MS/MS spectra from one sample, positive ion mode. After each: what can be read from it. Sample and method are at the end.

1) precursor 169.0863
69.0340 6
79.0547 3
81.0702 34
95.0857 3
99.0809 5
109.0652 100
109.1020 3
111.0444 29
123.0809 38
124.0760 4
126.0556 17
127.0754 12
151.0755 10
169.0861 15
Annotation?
The ion is C9H13O3+. Eluted at 1.7 min.
Peaks:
  m/z 69.0340 C4H5O+
  m/z 81.0702 C6H9+ loss of C3H4O3
  m/z 99.0809 C6H11O+ loss of C3H2O2
  m/z 109.0652 C7H9O+ loss of C2H4O2
  m/z 111.0444 C6H7O2+ loss of C3H6O
  m/z 127.0754 C7H11O2+ loss of C2H2O
  m/z 151.0755 C9H11O2+ loss of H2O
  m/z 169.0861 precursor

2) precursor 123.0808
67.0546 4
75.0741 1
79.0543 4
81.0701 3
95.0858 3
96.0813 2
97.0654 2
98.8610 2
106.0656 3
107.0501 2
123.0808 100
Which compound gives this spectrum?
The ion is C8H11O+. Eluted at 1.7 min.
Ranked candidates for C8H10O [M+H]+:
  cyclohepta-1,3-diene-1-carbaldehyde, O=CC1=CC=CCCC1 (0.10)
  2-[1-(1-bicyclo[1.1.0]butanyl)ethyl]oxirene, CC(C1=CO1)C12CC1C2 (0.10)
  3-cyclopent-3-en-1-ylprop-2-enal, O=CC=CC1CC=CC1 (0.08)
  other (0.72)
Peaks:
  m/z 67.0546 C5H7+ loss of C3H4O
  m/z 79.0543 C6H7+ loss of C2H4O
  m/z 81.0701 C6H9+ loss of C2H2O
  m/z 95.0858 C7H11+ loss of CO
  m/z 97.0654 C6H9O+ loss of C2H2
  m/z 107.0501 C7H7O+ loss of CH4

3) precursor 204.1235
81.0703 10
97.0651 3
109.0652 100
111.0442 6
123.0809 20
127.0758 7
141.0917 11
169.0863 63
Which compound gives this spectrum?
The ion is C9H18NO4+. Likely class: Lactones. Eluted at 1.7 min.
Peaks:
  m/z 81.0703 C6H9+
  m/z 109.0652 C7H9O+ loss of C2H9NO3
  m/z 111.0442 C6H7O2+ loss of C3H11NO2
  m/z 127.0758 C7H11O2+ loss of C2H7NO2
  m/z 141.0917 C8H13O2+ loss of CH5NO2
  m/z 169.0863 C9H13O3+ loss of H2O + NH3

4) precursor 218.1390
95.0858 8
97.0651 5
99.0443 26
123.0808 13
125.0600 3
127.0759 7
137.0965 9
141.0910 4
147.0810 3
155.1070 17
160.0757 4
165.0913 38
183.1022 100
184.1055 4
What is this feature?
C10H20NO4+; most likely C10H16O4 as [M+NH4]+. No structure assigned. Eluted at 1.7 min.
Ranked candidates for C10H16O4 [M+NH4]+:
  6,9-dioxo-decanoic acid, CC(=O)CCC(=O)CCCCC(=O)O (0.18)
  other (0.82)
Peaks:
  m/z 95.0858 C7H11+
  m/z 97.0651 C6H9O+
  m/z 99.0443 C5H7O2+
  m/z 127.0759 C7H11O2+ loss of C3H9NO2
  m/z 137.0965 C9H13O+ loss of CH7NO3
  m/z 141.0910 C8H13O2+ loss of C2H7NO2
  m/z 155.1070 C9H15O2+ loss of CH5NO2
  m/z 165.0913 C10H13O2+ loss of 2 H2O + NH3
  m/z 183.1022 C10H15O3+ loss of H2O + NH3

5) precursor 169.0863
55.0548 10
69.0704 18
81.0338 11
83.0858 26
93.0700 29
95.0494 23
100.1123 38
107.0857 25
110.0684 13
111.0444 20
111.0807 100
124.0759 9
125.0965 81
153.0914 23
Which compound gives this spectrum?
The ion is C9H13O3+. Eluted at 1.7 min.
Peaks:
  m/z 55.0548 C4H7+
  m/z 69.0704 C5H9+
  m/z 81.0338 C5H5O+ loss of C4H8O2
  m/z 83.0858 C6H11+ loss of C3H2O3
  m/z 93.0700 C7H9+ loss of C2H4O3
  m/z 95.0494 C6H7O+ loss of C3H6O2
  m/z 107.0857 C8H11+ loss of CH2O3
  m/z 111.0444 C6H7O2+ loss of C3H6O
  m/z 111.0807 C7H11O+ loss of C2H2O2
  m/z 125.0965 C8H13O+ loss of CO2

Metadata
Species: Homo sapiens
Acquired on: Q Exactive
This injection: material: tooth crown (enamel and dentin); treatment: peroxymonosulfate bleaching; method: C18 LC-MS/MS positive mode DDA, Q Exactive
Data set: phase 3 300 human teeth samples
Tags: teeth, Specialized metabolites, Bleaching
